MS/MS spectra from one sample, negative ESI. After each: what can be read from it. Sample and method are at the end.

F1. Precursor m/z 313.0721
m/z 121.029: 1.000 C7H5O2-; 181.066: 0.059 C13H9O-; 225.055: 0.083 C14H9O3- loss of C3H4O3; 313.072: 0.333 C17H13O6- precursor
ID: Ion C17H13O6-, likely [M-H]- of C17H14O6; structure open. Estimated probability 0.98. Eluted at 733 s. Energy setting: 30.

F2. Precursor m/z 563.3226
m/z 469.296: 0.111 C29H41O5- loss of C2H6O4; 487.306: 0.224 C29H43O6- loss of C2H4O3; 517.317: 1.000 C30H45O7- loss of CH2O2; 518.320: 0.107
ID: The ion is C31H47O9-. Estimated probability 0.97. Eluted at 736 s. Energy setting: 30.

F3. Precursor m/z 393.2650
m/z 69.035: 0.005 C4H5O-; 237.186: 0.006 C15H25O2-; 275.202: 0.012 C18H27O2-; 311.237: 0.005 C22H31O- loss of CH6O4; 329.249: 0.037 C22H33O2- loss of CH2O2 + H2O; 331.265: 0.007 C22H35O2- loss of CH2O3; 349.275: 0.015 C22H37O3- loss of CO2; 375.255: 0.007 C23H35O4- loss of H2O; 393.265: 1.000 C23H37O5- precursor
ID: The ion is C23H37O5-. Likely class: Steroids and steroid derivatives. Estimated probability 1.00. Eluted at 702 s. Energy setting: 30.

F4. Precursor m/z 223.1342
m/z 115.908: 0.023; 151.040: 0.046 C8H7O3- loss of C5H12; 166.063: 0.548 C9H10O3-•; 167.071: 0.042 C9H11O3- loss of C4H8; 176.837: 0.024; 195.139: 0.528 C12H19O2- loss of CO; 196.143: 0.034; 223.134: 1.000 C13H19O3- precursor
ID: Ion C13H19O3-, likely [M-H]- of C13H20O3; structure open. Estimated probability 0.99. Eluted at 729 s. Energy setting: 30.

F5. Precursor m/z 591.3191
m/z 84.045: 0.044 C4H6NO-; 94.066: 0.030 C6H8N-; 120.082: 0.361 C8H10N-; 124.077: 0.315 C7H10NO-; 134.097: 0.095 C9H12N-; 138.055: 0.046 C7H8NO2-; 164.071: 0.076 C9H10NO2-; 166.087: 0.059 C9H12NO2-; 175.929: 0.029; 243.150: 0.065 C15H19N2O-; 245.166: 0.096 C15H21N2O-; 253.171: 0.116 C17H21N2-; 255.186: 0.045 C17H23N2-; 257.165: 0.611 C16H21N2O-; 281.169: 0.031; 289.156: 0.271 C16H21N2O3-; 297.161: 0.050 C18H21N2O2-; 378.259: 0.040; 422.245: 0.115 C25H32N3O3-; 466.234: 0.247 C26H32N3O5-; 467.241: 0.048; 517.433: 0.034; 591.318: 1.000 C33H43N4O6- precursor
ID: The ion is C33H43N4O6-. Likely class: Tetrapyrroles and derivatives. Estimated probability 0.99. Eluted at 736 s. Energy setting: 30.

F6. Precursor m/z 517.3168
m/z 74.025: 0.005; 423.290: 0.008 C28H39O3- loss of C2H6O4; 449.314: 0.008; 451.284: 0.008 C29H39O4- loss of CH6O3; 457.295: 0.006 C28H41O5- loss of C2H4O2; 469.296: 0.095 C29H41O5- loss of CH4O2; 470.301: 0.008; 487.308: 0.033; 517.317: 1.000 C30H45O7- precursor
ID: Ion C30H45O7-, likely [M-H]- of C30H46O7; structure open. Estimated probability 0.98. Eluted at 736 s. Energy setting: 30.

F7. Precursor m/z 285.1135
m/z 227.108: 1.000 C15H15O2- loss of C2H2O2; 228.111: 0.052; 241.123: 0.049 C16H17O2- loss of CO2; 285.113: 0.252 C17H17O4- precursor
ID: Ion C17H17O4-, likely [M-H]- of C17H18O4; structure open. Estimated probability 0.80. Eluted at 707 s. Energy setting: 30.
Ranked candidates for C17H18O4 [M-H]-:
- 14% 2-[4-[2-(4-hydroxyphenyl)propan-2-yl]phenoxy]acetic acid, CC(C)(c1ccc(O)cc1)c1ccc(OCC(=O)O)cc1
- 86% other

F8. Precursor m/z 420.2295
m/z 59.014: 0.062 C2H3O2-; 116.051: 0.136 C8H6N-; 124.077: 0.212 C7H10NO-; 134.097: 0.288 C9H12N-; 219.150: 0.059 C13H19N2O-; 247.181: 0.047 C15H23N2O-; 259.181: 0.439 C16H23N2O-; 291.171: 1.000 C16H23N2O3-; 292.175: 0.058; 420.229: 0.079 C25H30N3O3- precursor
ID: Precursor ion composition C25H30N3O3-; no structure assigned. Eluted at 717 s. Energy setting: 30.

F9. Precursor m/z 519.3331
m/z 75.027: 0.060; 91.125: 0.062; 473.328: 0.611 C29H45O5- loss of CH2O2; 474.329: 0.106; 519.334: 1.000 C30H47O7- precursor
ID: The ion is C30H47O7-. Estimated probability 0.92. Eluted at 727 s. Energy setting: 30.

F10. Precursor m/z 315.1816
m/z 59.014: 0.038 C2H3O2-; 71.050: 0.020 C4H7O-; 97.066: 0.040 C6H9O-; 99.081: 0.229 C6H11O-; 115.040: 0.033 C5H7O3-; 135.082: 0.016 C9H11O-; 151.076: 0.057 C9H11O2-; 153.092: 0.172 C9H13O2-; 171.103: 0.136 C9H15O3-; 197.082: 0.010 C10H13O4-; 215.093: 0.090 C10H15O5-; 253.181: 0.029 C15H25O3- loss of CH2O3; 297.172: 0.016; 315.182: 1.000 C16H27O6- precursor
ID: Ion C16H27O6-, likely [M-H]- of C16H28O6; structure open. Estimated probability 0.98. Eluted at 717 s. Energy setting: 30.

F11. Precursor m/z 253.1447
m/z 191.144: 0.123 C13H19O- loss of CH2O3; 209.155: 1.000 C13H21O2- loss of CO2; 235.135: 0.079 C14H19O3- loss of H2O; 253.145: 0.606 C14H21O4- precursor
ID: Ion C14H21O4-, likely [M-H]- of C14H22O4; structure open. Estimated probability 0.91. Eluted at 701 s. Energy setting: 30.

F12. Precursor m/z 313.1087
m/z 135.045: 0.691 C8H7O2-; 145.029: 0.148; 147.045: 0.146 C9H7O2-; 148.053: 0.076; 149.061: 1.000 C9H9O2-; 165.056: 0.543 C9H9O3-; 283.097: 0.149 C17H15O4- loss of CH2O; 295.098: 0.048 C18H15O4- loss of H2O
ID: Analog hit: 3-[(2S,3R)-2-(3,4-Dihydroxyphenyl)-2,3-dihydro-7-hydroxy-3-(hydroxymethyl)-5-benzofuranyl]-2-propenal | O=CC=Cc1cc(O)c2c(c1)C(CO)C(c1ccc(O)c(O)c1)O2 | [M-H]- | delta -13.9793 | +H2 -O. Ion C18H17O5-, neutral C18H18O5. Likely change: a carbonyl reduced to CH2. The link is tentative. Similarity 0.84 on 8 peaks. Eluted at 711 s. Energy setting: 30.

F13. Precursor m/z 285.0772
m/z 65.003: 0.010; 83.014: 0.016 C4H3O2-; 107.014: 0.025; 108.021: 0.007; 136.016: 0.021 C7H4O3-•; 151.004: 0.044; 164.011: 0.146; 175.076: 0.012; 196.001: 0.046; 199.076: 0.007; 201.055: 0.006; 217.087: 0.007; 241.087: 0.008 C15H13O3- loss of CO2; 243.066: 0.053 C14H11O4- loss of C2H2O; 270.053: 0.035 C15H10O5-•; 285.077: 1.000 C16H13O5- precursor
ID: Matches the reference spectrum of isosakuranetin. Formula C16H14O5, ion [M-H]-, structure COc1ccc(C2CC(=O)c3c(O)cc(O)cc3O2)cc1. Class: Phenylpropanoids and polyketides / Flavonoids. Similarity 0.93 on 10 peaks. Eluted at 734 s. Energy setting: 30.

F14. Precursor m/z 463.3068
m/z 73.029: 0.740 C3H5O2-; 371.259: 0.037 C24H35O3- loss of C3H8O3; 389.270: 0.141 C24H37O4- loss of C3H6O2; 463.308: 1.000 C27H43O6- precursor
ID: The ion is C27H43O6-. Likely class: Steroids and steroid derivatives. Estimated probability 1.00. Eluted at 705 s. Energy setting: 30.

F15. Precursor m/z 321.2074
m/z 97.066: 0.006 C6H9O-; 113.097: 0.009 C7H13O-; 115.076: 0.007 C6H11O2-; 157.087: 0.019 C8H13O3-; 163.113: 0.042 C11H15O-; 174.956: 0.005; 199.171: 0.005 C12H23O2-; 205.123: 0.008 C13H17O2-; 259.180: 0.005; 261.185: 0.009 C17H25O2- loss of C2H4O2; 277.217: 0.041 C18H29O2- loss of CO2; 285.185: 0.008 C19H25O2- loss of 2 H2O; 303.196: 0.072 C19H27O3- loss of H2O; 304.200: 0.005; 321.207: 1.000 C19H29O4- precursor
ID: The ion is C19H29O4-. Estimated probability 1.00. Eluted at 719 s. Energy setting: 30.

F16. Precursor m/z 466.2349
m/z 59.014: 0.042 C2H3O2-; 96.960: 0.102; 116.050: 0.085 C8H6N-; 124.076: 0.216 C7H10NO-; 134.097: 0.272 C9H12N-; 165.104: 0.044 C9H13N2O-; 219.151: 0.043 C13H19N2O-; 247.181: 0.045 C15H23N2O-; 259.181: 0.483 C16H23N2O-; 291.171: 1.000 C16H23N2O3-; 292.176: 0.073; 420.229: 0.394 C25H30N3O3- loss of CH2O2
ID: The ion is C26H32N3O5-. Likely class: Indoles and derivatives. Estimated probability 0.97. Eluted at 716 s. Energy setting: 30.

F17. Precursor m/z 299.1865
m/z 57.034: 0.017 C3H5O-; 97.066: 0.106 C6H9O-; 111.081: 0.018 C7H11O-; 125.097: 0.017 C8H13O-; 139.113: 0.342 C9H15O-; 183.102: 0.153 C10H15O3-; 187.941: 0.015; 201.113: 0.055 C10H17O4- loss of C6H10O; 237.186: 0.113 C15H25O2- loss of CH2O3; 281.176: 0.181 C16H25O4- loss of H2O; 299.187: 1.000 C16H27O5- precursor
ID: Ion C16H27O5-, likely [M-H]- of C16H28O5; structure open. Likely class: Fatty Acyls. Estimated probability 1.00. Eluted at 703 s. Energy setting: 30.

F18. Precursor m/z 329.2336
m/z 59.014: 0.018 C2H3O2-; 64.041: 0.009; 69.090: 0.023; 69.094: 0.024; 75.953: 0.013; 90.933: 0.023; 114.939: 0.011; 115.040: 0.018 C5H7O3-; 189.967: 0.011; 195.176: 0.014 C13H23O-; 200.858: 0.011; 248.015: 0.011; 249.223: 0.149 C17H29O- loss of CH4O4; 265.220: 0.015; 267.233: 0.039 C17H31O2- loss of CH2O3; 293.212: 0.074 C18H29O3- loss of 2 H2O; 311.222: 0.148 C18H31O4- loss of H2O; 329.233: 1.000 C18H33O5- precursor
ID: Ion C18H33O5-, likely [M-H]- of C18H34O5; structure open. Likely class: Fatty Acyls. Estimated probability 0.95. Eluted at 731 s. Energy setting: 30.

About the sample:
Instrument: Thermo Scientific Q Exactive Plus
MassIVE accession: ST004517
